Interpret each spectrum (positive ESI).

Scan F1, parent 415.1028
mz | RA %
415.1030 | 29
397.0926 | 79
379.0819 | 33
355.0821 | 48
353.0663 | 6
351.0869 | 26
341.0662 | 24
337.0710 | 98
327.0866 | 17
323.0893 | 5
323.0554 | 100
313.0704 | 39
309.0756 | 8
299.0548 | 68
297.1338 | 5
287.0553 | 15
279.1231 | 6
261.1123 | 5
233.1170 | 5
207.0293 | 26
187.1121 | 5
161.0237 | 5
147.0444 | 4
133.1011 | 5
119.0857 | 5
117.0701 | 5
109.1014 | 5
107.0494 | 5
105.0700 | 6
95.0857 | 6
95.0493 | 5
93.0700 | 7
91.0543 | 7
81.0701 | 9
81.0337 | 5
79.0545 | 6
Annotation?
The ion is C21H19O9+. RT = 584 s.
Peaks:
  79.0545 C6H7+
  81.0337 C5H5O+
  81.0701 C6H9+
  91.0543 C7H7+
  93.0700 C7H9+
  95.0493 C6H7O+
  95.0857 C7H11+
  105.0700 C8H9+
  107.0494 C7H7O+
  117.0701 C9H9+
  119.0857 C9H11+
  133.1011 C10H13+
  147.0444 C9H7O2+
  161.0237 C9H5O3+
  187.1121 C13H15O+
  207.0293 C10H7O5+
  287.0553 C15H11O6+
  299.0548 C16H11O6+
  309.0756 C18H13O5+
  313.0704 C17H13O6+
  323.0554 C18H11O6+ loss of C3H8O3
  327.0866 C18H15O6+ loss of C3H4O3
  337.0710 C19H13O6+ loss of C2H6O3
  341.0662 C18H13O7+ loss of C3H6O2
  351.0869 C20H15O6+ loss of CH2O2 + H2O
  353.0663 C19H13O7+ loss of C2H6O2
  355.0821 C19H15O7+ loss of C2H4O2
  379.0819 C21H15O7+ loss of 2 H2O
  397.0926 C21H17O8+ loss of H2O
  415.1030 C21H19O9+ precursor

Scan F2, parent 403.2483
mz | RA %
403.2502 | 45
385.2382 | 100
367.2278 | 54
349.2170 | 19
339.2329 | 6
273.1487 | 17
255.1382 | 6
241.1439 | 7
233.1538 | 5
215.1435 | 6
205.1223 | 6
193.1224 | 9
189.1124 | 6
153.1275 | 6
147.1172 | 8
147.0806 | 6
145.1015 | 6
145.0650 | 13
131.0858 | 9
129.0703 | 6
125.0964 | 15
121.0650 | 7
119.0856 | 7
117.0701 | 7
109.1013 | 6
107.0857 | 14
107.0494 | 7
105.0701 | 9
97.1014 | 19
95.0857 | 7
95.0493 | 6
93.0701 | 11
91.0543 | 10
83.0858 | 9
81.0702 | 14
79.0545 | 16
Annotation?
The ion is C24H35O5+. RT = 559 s.
Peaks:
  79.0545 C6H7+
  81.0702 C6H9+
  83.0858 C6H11+
  91.0543 C7H7+
  93.0701 C7H9+
  95.0493 C6H7O+
  95.0857 C7H11+
  97.1014 C7H13+
  105.0701 C8H9+
  107.0494 C7H7O+
  107.0857 C8H11+
  109.1013 C8H13+
  117.0701 C9H9+
  119.0856 C9H11+
  121.0650 C8H9O+
  125.0964 C8H13O+
  129.0703 C10H9+
  131.0858 C10H11+
  145.0650 C10H9O+
  145.1015 C11H13+
  147.0806 C10H11O+
  147.1172 C11H15+
  153.1275 C10H17O+
  189.1124 C9H17O4+
  193.1224 C12H17O2+
  205.1223 C13H17O2+
  215.1435 C15H19O+
  233.1538 C15H21O2+
  241.1439 C13H21O4+
  255.1382 C17H19O2+
  273.1487 C17H21O3+
  339.2329 C23H31O2+ loss of CH2O2 + H2O
  349.2170 C24H29O2+ loss of 3 H2O
  367.2278 C24H31O3+ loss of 2 H2O
  385.2382 C24H33O4+ loss of H2O
  403.2502 C24H35O5+ precursor

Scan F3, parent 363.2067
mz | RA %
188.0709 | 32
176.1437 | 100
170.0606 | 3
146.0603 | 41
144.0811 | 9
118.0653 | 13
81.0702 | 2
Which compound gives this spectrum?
Tentative composition C23H27N2O2+. RT = 578 s.
Peaks:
  118.0653 C8H8N+
  144.0811 C10H10N+
  146.0603 C9H8NO+
  176.1437 C12H18N+
  188.0709 C11H10NO2+

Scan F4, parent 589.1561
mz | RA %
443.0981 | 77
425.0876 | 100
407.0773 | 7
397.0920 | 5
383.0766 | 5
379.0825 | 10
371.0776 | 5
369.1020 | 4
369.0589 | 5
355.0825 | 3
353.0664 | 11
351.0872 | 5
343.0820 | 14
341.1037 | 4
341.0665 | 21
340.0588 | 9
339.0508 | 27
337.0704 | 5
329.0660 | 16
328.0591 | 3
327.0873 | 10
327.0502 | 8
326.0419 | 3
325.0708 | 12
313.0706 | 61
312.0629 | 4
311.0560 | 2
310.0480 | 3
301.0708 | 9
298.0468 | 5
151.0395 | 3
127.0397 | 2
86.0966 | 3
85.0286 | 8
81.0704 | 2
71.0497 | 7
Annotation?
C28H29O14+; most likely C28H28O14 as [M+H]+. No structure assigned. Likely class: Flavonoids. RT = 560 s.
Peaks:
  71.0497 C4H7O+
  85.0286 C4H5O2+
  301.0708 C16H13O6+
  313.0706 C17H13O6+
  325.0708 C18H13O6+
  327.0502 C17H11O7+
  327.0873 C18H15O6+
  329.0660 C17H13O7+
  337.0704 C19H13O6+
  339.0508 C18H11O7+
  341.0665 C18H13O7+
  341.1037 C19H17O6+
  343.0820 C18H15O7+
  351.0872 C20H15O6+
  353.0664 C19H13O7+
  371.0776 C19H15O8+
  379.0825 C21H15O7+
  383.0766 C20H15O8+
  397.0920 C21H17O8+
  407.0773 C22H15O8+
  425.0876 C22H17O9+
  443.0981 C22H19O10+

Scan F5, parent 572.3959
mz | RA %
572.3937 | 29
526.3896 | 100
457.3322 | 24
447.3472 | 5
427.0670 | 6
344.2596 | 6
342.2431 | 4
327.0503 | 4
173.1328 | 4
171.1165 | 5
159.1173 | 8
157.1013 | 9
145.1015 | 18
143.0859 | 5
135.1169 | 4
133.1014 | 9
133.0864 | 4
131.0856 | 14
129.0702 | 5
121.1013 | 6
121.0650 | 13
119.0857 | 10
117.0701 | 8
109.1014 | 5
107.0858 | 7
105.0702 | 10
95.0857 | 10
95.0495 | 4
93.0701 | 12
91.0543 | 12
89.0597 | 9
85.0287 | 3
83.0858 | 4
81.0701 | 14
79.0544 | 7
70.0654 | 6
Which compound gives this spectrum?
The ion is C34H54NO6+. RT = 586 s.
Peaks:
  70.0654 C4H8N+
  79.0544 C6H7+
  81.0701 C6H9+
  91.0543 C7H7+
  93.0701 C7H9+
  95.0495 C6H7O+
  95.0857 C7H11+
  105.0702 C8H9+
  107.0858 C8H11+
  109.1014 C8H13+
  117.0701 C9H9+
  119.0857 C9H11+
  121.0650 C8H9O+
  121.1013 C9H13+
  129.0702 C10H9+
  131.0856 C10H11+
  133.1014 C10H13+
  135.1169 C10H15+
  143.0859 C11H11+
  145.1015 C11H13+
  157.1013 C12H13+
  159.1173 C12H15+
  171.1165 C13H15+
  173.1328 C13H17+
  344.2596 C22H34NO2+
  447.3472 C28H47O4+
  457.3322 C29H45O4+
  526.3896 C33H52NO4+ loss of CH2O2
  572.3937 C34H54NO6+ precursor

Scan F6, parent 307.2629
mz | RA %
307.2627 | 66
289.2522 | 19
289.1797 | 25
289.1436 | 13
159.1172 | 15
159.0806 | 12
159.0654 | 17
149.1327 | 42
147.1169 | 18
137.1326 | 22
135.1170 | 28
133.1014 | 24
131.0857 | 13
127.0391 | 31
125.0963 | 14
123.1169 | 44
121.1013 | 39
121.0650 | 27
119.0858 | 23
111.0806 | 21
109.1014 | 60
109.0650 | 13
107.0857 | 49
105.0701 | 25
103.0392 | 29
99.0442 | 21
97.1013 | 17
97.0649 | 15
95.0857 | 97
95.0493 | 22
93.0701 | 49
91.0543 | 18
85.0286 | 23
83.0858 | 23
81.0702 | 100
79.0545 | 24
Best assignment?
The ion is C20H35O2+. RT = 567 s.
Peaks:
  79.0545 C6H7+
  81.0702 C6H9+
  83.0858 C6H11+
  85.0286 C4H5O2+
  91.0543 C7H7+
  93.0701 C7H9+
  95.0493 C6H7O+
  95.0857 C7H11+
  97.0649 C6H9O+
  97.1013 C7H13+
  99.0442 C5H7O2+
  105.0701 C8H9+
  107.0857 C8H11+
  109.0650 C7H9O+
  109.1014 C8H13+
  111.0806 C7H11O+
  119.0858 C9H11+
  121.0650 C8H9O+
  121.1013 C9H13+
  123.1169 C9H15+
  125.0963 C8H13O+
  131.0857 C10H11+
  133.1014 C10H13+
  135.1170 C10H15+
  137.1326 C10H17+
  147.1169 C11H15+
  149.1327 C11H17+
  159.1172 C12H15+
  289.2522 C20H33O+ loss of H2O
  307.2627 C20H35O2+ precursor

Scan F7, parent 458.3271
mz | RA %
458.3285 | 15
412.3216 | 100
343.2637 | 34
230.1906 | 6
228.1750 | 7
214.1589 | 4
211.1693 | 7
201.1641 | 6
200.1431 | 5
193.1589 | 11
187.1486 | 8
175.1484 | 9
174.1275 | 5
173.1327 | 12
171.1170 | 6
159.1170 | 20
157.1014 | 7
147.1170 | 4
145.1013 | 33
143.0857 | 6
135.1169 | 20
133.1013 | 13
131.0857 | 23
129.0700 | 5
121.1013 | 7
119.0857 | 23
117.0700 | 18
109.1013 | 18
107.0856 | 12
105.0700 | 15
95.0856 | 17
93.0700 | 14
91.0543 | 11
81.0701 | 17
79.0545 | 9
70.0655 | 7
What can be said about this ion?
The ion is C28H44NO4+. RT = 578 s.
Peaks:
  70.0655 C4H8N+
  79.0545 C6H7+
  81.0701 C6H9+
  91.0543 C7H7+
  93.0700 C7H9+
  95.0856 C7H11+
  105.0700 C8H9+
  107.0856 C8H11+
  109.1013 C8H13+
  117.0700 C9H9+
  119.0857 C9H11+
  121.1013 C9H13+
  129.0700 C10H9+
  131.0857 C10H11+
  133.1013 C10H13+
  135.1169 C10H15+
  143.0857 C11H11+
  145.1013 C11H13+
  147.1170 C11H15+
  157.1014 C12H13+
  159.1170 C12H15+
  171.1170 C13H15+
  173.1327 C13H17+
  174.1275 C12H16N+
  175.1484 C13H19+
  187.1486 C14H19+
  193.1589 C13H21O+
  200.1431 C14H18N+
  201.1641 C15H21+
  211.1693 C13H23O2+
  214.1589 C15H20N+
  228.1750 C16H22N+
  230.1906 C16H24N+
  343.2637 C23H35O2+
  412.3216 C27H42NO2+ loss of CH2O2
  458.3285 C28H44NO4+ precursor

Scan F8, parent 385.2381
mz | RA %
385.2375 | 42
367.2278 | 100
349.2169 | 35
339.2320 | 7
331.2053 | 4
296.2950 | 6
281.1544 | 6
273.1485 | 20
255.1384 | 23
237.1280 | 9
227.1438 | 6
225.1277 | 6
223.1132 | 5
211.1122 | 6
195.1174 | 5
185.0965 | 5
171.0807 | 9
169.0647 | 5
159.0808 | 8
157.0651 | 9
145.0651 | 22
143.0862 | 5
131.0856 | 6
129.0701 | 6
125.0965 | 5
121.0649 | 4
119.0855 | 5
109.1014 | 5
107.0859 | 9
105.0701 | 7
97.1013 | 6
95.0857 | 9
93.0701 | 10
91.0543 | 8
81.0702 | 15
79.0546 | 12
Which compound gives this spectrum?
The ion is C24H33O4+. Co-elutes with F2, which gives this ion as a fragment: possibly formed in the source. RT = 559 s.
Peaks:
  79.0546 C6H7+
  81.0702 C6H9+
  91.0543 C7H7+
  93.0701 C7H9+
  95.0857 C7H11+
  97.1013 C7H13+
  105.0701 C8H9+
  107.0859 C8H11+
  109.1014 C8H13+
  119.0855 C9H11+
  121.0649 C8H9O+
  125.0965 C8H13O+
  129.0701 C10H9+
  131.0856 C10H11+
  143.0862 C11H11+
  145.0651 C10H9O+
  157.0651 C11H9O+
  159.0808 C11H11O+
  169.0647 C12H9O+
  171.0807 C12H11O+
  185.0965 C13H13O+
  195.1174 C15H15+
  211.1122 C15H15O+
  223.1132 C16H15O+
  225.1277 C16H17O+
  227.1438 C16H19O+
  237.1280 C17H17O+
  255.1384 C17H19O2+
  273.1485 C17H21O3+
  281.1544 C19H21O2+
  331.2053 C24H27O+ loss of 3 H2O
  339.2320 C23H31O2+ loss of CH2O2
  349.2169 C24H29O2+ loss of 2 H2O
  367.2278 C24H31O3+ loss of H2O
  385.2375 C24H33O4+ precursor

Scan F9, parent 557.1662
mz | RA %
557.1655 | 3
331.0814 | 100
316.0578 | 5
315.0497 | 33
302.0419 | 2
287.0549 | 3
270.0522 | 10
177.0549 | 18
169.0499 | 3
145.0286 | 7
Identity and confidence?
Formula C28H28O12 ([M+H]+), rings plus double bonds: 15. No structure assigned. RT = 585 s.
Peaks:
  145.0286 C9H5O2+
  177.0549 C10H9O3+
  315.0497 C16H11O7+
  331.0814 C17H15O7+
  557.1655 C28H29O12+ precursor

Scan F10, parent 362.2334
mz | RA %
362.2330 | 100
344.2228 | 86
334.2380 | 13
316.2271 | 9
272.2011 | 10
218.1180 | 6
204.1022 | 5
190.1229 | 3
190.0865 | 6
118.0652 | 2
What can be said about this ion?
The ion is C21H32NO4+. RT = 558 s.
Peaks:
  190.0865 C11H12NO2+
  204.1022 C12H14NO2+
  218.1180 C13H16NO2+
  272.2011 C18H26NO+ loss of C3H6O3
  316.2271 C20H30NO2+ loss of CH2O2
  334.2380 C20H32NO3+ loss of CO
  344.2228 C21H30NO3+ loss of H2O
  362.2330 C21H32NO4+ precursor

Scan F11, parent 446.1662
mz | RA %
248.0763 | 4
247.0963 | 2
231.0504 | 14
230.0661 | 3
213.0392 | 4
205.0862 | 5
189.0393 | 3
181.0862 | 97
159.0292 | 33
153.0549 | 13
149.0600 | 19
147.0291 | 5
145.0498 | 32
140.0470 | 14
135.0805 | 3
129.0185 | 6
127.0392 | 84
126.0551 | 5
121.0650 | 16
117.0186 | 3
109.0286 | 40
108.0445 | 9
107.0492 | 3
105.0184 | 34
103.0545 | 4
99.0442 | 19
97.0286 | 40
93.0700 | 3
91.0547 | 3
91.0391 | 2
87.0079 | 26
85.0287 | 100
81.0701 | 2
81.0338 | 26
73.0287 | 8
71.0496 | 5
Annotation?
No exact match. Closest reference: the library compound, Cc1cc(OC2OC(COC(=O)CC(=O)O)C(O)C(O)C2O)c(C(C)C)cc1O ([M+NH4]+ 432.1864), shifted by +13.9793 (+O -H2). Likely C19H24O11, observed as [M+NH4]+. The link is tentative. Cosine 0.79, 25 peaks. RT = 583 s.
Peaks:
  71.0496 C4H7O+
  73.0287 C3H5O2+
  81.0338 C5H5O+
  85.0287 C4H5O2+
  87.0079 C3H3O3+
  91.0391 C3H7O3+
  97.0286 C5H5O2+
  99.0442 C5H7O2+
  105.0184 C3H5O4+
  108.0445 C6H6NO+
  109.0286 C6H5O2+
  117.0186 C4H5O4+
  126.0551 C6H8NO2+
  127.0392 C6H7O3+
  129.0185 C5H5O4+
  145.0498 C6H9O4+
  147.0291 C5H7O5+
  149.0600 C9H9O2+
  159.0292 C6H7O5+
  189.0393 C7H9O6+
  205.0862 C12H13O3+
  213.0392 C9H9O6+
  230.0661 C9H12NO6+
  231.0504 C9H11O7+

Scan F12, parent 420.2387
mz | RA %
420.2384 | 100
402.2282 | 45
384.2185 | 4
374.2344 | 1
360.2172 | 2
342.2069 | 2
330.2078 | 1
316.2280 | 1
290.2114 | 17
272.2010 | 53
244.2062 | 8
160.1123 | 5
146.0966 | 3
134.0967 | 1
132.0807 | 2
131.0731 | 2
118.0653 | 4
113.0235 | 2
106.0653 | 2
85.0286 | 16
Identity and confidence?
Tentative composition C23H34NO6+. RT = 558 s.
Peaks:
  85.0286 C4H5O2+
  106.0653 C7H8N+
  118.0653 C8H8N+
  146.0966 C10H12N+
  160.1123 C11H14N+
  244.2062 C17H26N+
  272.2010 C18H26NO+
  290.2114 C18H28NO2+
  384.2185 C23H30NO4+ loss of 2 H2O
  402.2282 C23H32NO5+ loss of H2O
  420.2384 C23H34NO6+ precursor

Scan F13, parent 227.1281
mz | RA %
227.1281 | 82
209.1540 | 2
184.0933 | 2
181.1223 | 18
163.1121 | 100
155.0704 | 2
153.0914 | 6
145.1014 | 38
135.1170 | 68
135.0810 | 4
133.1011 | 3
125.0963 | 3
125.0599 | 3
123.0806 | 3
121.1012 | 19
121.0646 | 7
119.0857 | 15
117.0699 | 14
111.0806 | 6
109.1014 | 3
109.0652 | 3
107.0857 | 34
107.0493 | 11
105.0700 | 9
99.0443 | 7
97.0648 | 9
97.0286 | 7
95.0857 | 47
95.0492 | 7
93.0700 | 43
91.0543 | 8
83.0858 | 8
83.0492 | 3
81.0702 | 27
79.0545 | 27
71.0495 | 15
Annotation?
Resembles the [M+H]+ spectrum of 4-(4-Methyl-pent-3-enyl)-cyclohex-4-ene-1,2-dicarboxylic acid (CC(C)=CCCC1=CCC(C(=O)O)C(C(=O)O)C1, m/z 253.1434); the precursor differs by -C2H2. That gives C12H18O4 ([M+H]+). The link is tentative. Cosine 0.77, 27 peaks. RT = 579 s.
Peaks:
  71.0495 C4H7O+
  79.0545 C6H7+
  81.0702 C6H9+
  83.0492 C5H7O+
  91.0543 C7H7+
  93.0700 C7H9+
  95.0857 C7H11+
  97.0648 C6H9O+
  99.0443 C5H7O2+
  105.0700 C8H9+
  107.0493 C7H7O+
  107.0857 C8H11+
  109.0652 C7H9O+
  111.0806 C7H11O+
  117.0699 C9H9+
  119.0857 C9H11+
  121.0646 C8H9O+
  121.1012 C9H13+
  123.0806 C8H11O+
  125.0599 C7H9O2+
  133.1011 C10H13+ loss of C2H6O4
  135.0810 C9H11O+ loss of C3H8O3
  135.1170 C10H15+ loss of C2H4O4
  145.1014 C11H13+ loss of CH6O4
  163.1121 C11H15O+ loss of CH2O2 + H2O
  181.1223 C11H17O2+ loss of CH2O2
  227.1281 C12H19O4+ precursor

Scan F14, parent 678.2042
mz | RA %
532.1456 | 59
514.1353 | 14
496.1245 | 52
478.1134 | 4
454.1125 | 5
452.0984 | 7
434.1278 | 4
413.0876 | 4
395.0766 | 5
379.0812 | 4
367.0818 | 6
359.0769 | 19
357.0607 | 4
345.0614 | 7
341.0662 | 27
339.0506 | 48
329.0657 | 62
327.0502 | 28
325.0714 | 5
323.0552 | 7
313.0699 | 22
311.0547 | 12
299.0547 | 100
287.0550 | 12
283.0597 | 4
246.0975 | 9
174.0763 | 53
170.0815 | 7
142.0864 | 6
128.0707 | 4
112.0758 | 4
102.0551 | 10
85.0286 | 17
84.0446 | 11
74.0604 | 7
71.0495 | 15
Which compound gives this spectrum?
C31H36NO16+; most likely C31H35NO16 as [M+H]+. No structure assigned. RT = 557 s.
Peaks:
  71.0495 C4H7O+
  74.0604 C3H8NO+
  84.0446 C4H6NO+
  85.0286 C4H5O2+
  102.0551 C4H8NO2+
  112.0758 C6H10NO+
  142.0864 C7H12NO2+
  170.0815 C8H12NO3+
  174.0763 C7H12NO4+
  246.0975 C10H16NO6+
  283.0597 C16H11O5+
  287.0550 C15H11O6+
  299.0547 C16H11O6+
  311.0547 C17H11O6+
  313.0699 C17H13O6+
  323.0552 C18H11O6+
  325.0714 C18H13O6+
  327.0502 C17H11O7+
  329.0657 C17H13O7+
  339.0506 C18H11O7+
  341.0662 C18H13O7+
  345.0614 C17H13O8+
  357.0607 C18H13O8+
  359.0769 C18H15O8+
  367.0818 C20H15O7+
  395.0766 C21H15O8+
  413.0876 C21H17O9+
  452.0984 C23H18NO9+
  454.1125 C23H20NO9+
  496.1245 C25H22NO10+
  514.1353 C25H24NO11+
  532.1456 C25H26NO12+

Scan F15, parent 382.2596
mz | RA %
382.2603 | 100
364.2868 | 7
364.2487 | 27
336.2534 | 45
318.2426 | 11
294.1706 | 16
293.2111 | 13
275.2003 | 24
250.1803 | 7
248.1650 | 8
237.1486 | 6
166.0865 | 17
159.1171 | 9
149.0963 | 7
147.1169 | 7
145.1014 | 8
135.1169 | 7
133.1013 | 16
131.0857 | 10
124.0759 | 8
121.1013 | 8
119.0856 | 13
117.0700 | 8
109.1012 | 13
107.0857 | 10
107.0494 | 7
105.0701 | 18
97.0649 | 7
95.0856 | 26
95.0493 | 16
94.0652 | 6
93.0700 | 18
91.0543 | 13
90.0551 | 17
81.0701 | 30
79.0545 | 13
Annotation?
Tentative composition C21H36NO5+. RT = 568 s.
Peaks:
  79.0545 C6H7+
  81.0701 C6H9+
  90.0551 C3H8NO2+
  91.0543 C7H7+
  93.0700 C7H9+
  94.0652 C6H8N+
  95.0493 C6H7O+
  95.0856 C7H11+
  97.0649 C6H9O+
  105.0701 C8H9+
  107.0494 C7H7O+
  107.0857 C8H11+
  109.1012 C8H13+
  117.0700 C9H9+
  119.0856 C9H11+
  121.1013 C9H13+
  124.0759 C7H10NO+
  131.0857 C10H11+
  133.1013 C10H13+
  135.1169 C10H15+
  145.1014 C11H13+
  147.1169 C11H15+
  149.0963 C10H13O+
  159.1171 C12H15+
  166.0865 C9H12NO2+
  237.1486 C14H21O3+
  248.1650 C15H22NO2+
  250.1803 C15H24NO2+
  275.2003 C18H27O2+
  293.2111 C18H29O3+ loss of C3H7NO2
  294.1706 C16H24NO4+ loss of C5H12O
  318.2426 C20H32NO2+ loss of CH2O2 + H2O
  336.2534 C20H34NO3+ loss of CH2O2
  364.2487 C21H34NO4+ loss of H2O
  382.2603 C21H36NO5+ precursor

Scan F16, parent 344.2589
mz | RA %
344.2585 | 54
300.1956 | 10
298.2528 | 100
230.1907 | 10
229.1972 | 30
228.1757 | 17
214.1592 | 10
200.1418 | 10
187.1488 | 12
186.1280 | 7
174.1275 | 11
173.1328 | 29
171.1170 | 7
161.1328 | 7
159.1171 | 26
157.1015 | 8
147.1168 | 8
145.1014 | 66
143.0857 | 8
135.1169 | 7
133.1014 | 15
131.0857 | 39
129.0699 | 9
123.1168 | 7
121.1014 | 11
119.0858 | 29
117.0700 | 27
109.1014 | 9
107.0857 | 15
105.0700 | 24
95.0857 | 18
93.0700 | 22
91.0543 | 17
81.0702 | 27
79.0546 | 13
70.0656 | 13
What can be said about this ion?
The ion is C22H34NO2+. RT = 575 s.
Peaks:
  70.0656 C4H8N+
  79.0546 C6H7+
  81.0702 C6H9+
  91.0543 C7H7+
  93.0700 C7H9+
  95.0857 C7H11+
  105.0700 C8H9+
  107.0857 C8H11+
  109.1014 C8H13+
  117.0700 C9H9+
  119.0858 C9H11+
  121.1014 C9H13+
  123.1168 C9H15+
  129.0699 C10H9+
  131.0857 C10H11+
  133.1014 C10H13+
  135.1169 C10H15+
  143.0857 C11H11+
  145.1014 C11H13+
  147.1168 C11H15+
  157.1015 C12H13+
  159.1171 C12H15+
  161.1328 C12H17+
  171.1170 C13H15+
  173.1328 C13H17+
  174.1275 C12H16N+
  186.1280 C13H16N+
  187.1488 C14H19+
  214.1592 C15H20N+
  228.1757 C16H22N+
  230.1907 C16H24N+
  298.2528 C21H32N+ loss of CH2O2
  300.1956 C19H26NO2+ loss of C3H8
  344.2585 C22H34NO2+ precursor

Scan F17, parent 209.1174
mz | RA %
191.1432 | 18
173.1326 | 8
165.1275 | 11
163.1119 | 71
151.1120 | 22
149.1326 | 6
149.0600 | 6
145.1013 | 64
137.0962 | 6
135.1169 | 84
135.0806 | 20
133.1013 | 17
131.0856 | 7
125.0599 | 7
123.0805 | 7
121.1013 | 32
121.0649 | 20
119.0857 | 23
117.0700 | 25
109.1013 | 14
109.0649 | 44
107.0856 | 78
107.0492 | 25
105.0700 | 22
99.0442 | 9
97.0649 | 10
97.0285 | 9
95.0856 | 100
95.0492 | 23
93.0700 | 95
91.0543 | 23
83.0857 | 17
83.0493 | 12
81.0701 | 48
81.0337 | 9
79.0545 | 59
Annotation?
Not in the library, but it fragments like Dihydroactinidiolide (CC1(C)CCCC2(C)OC(=O)C=C12) offset by +27.9949 = +CO. Likely C12H16O3, observed as [M+H]+. The formula is firmer than the structure. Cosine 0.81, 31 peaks. RT = 579 s.
Peaks:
  79.0545 C6H7+
  81.0337 C5H5O+
  81.0701 C6H9+
  83.0493 C5H7O+
  91.0543 C7H7+
  93.0700 C7H9+
  95.0492 C6H7O+
  95.0856 C7H11+
  97.0285 C5H5O2+
  97.0649 C6H9O+
  105.0700 C8H9+
  107.0492 C7H7O+
  107.0856 C8H11+
  109.0649 C7H9O+
  109.1013 C8H13+
  117.0700 C9H9+ loss of C3H8O3
  119.0857 C9H11+ loss of C3H6O3
  121.0649 C8H9O+ loss of C4H8O2
  121.1013 C9H13+ loss of C3H4O3
  123.0805 C8H11O+ loss of C4H6O2
  125.0599 C7H9O2+ loss of C5H8O
  135.0806 C9H11O+ loss of C3H6O2
  135.1169 C10H15+ loss of C2H2O3
  137.0962 C9H13O+ loss of C3H4O2
  145.1013 C11H13+ loss of CH2O2 + H2O
  149.0600 C9H9O2+ loss of C3H8O
  163.1119 C11H15O+ loss of CH2O2
  165.1275 C11H17O+ loss of CO2

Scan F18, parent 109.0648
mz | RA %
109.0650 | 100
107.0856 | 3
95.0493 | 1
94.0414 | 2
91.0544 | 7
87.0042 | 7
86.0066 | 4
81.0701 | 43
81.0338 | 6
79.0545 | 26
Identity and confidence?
The ion is C7H9O+. Possibly an in-source product of F17. RT = 582 s.
Peaks:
  79.0545 C6H7+ loss of CH2O
  81.0338 C5H5O+ loss of C2H4
  81.0701 C6H9+ loss of CO
  91.0544 C7H7+ loss of H2O
  109.0650 C7H9O+ precursor

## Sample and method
Species named by the depositors: Solanum lycopersicum
Instrument: Q Exactive
Study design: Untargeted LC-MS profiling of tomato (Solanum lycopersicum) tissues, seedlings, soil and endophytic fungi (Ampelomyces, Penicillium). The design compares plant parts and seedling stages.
Extract: methanol-water (1:1)
Method: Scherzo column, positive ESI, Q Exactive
Material: soil
Title: Tomato Endophyte Positive Mode
